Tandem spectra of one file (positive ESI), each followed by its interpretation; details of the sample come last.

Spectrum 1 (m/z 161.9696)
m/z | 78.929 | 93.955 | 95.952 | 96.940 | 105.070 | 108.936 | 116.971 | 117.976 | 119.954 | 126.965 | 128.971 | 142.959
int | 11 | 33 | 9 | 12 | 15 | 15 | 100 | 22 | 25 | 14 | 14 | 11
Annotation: Not annotated. RT = 376 s

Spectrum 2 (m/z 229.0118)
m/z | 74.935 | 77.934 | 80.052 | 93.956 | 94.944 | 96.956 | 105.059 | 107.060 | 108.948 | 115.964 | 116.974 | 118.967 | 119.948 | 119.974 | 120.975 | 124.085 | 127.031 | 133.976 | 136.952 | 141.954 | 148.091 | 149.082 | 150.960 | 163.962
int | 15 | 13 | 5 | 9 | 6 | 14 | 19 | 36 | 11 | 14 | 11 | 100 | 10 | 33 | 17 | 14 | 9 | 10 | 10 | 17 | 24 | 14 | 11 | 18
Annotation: Not annotated. RT = 380 s

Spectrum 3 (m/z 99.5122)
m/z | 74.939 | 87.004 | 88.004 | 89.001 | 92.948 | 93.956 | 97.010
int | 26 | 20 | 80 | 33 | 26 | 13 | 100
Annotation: Unknown. RT = 380 s

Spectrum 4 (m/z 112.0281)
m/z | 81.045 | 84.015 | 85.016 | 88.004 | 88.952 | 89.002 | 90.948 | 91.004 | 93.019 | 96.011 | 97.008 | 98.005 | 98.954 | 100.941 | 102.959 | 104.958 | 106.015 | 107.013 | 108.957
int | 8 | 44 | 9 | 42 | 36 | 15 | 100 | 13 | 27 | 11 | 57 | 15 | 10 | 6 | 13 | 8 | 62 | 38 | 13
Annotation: Not annotated. RT = 405 s

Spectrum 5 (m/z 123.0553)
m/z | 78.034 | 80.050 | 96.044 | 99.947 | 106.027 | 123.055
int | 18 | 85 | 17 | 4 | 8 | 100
ann | C5H4N+ loss of CH3NO | C5H6N+ loss of HNCO | C5H6NO+ loss of HCN | - | C6H4NO+ loss of NH3 | C6H7N2O+ (precursor)
Annotation: Nicotinamide, NC(=O)c1cccnc1; C6H6N2O, [M+H]+. No standard was run. Estimated probability 0.90. RT = 406 s.
Chance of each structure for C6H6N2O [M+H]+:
Nicotinamide, NC(=O)c1cccnc1 (90%)
other (10%)

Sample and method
Mass spectrometer: maXis
Run type: blank
Data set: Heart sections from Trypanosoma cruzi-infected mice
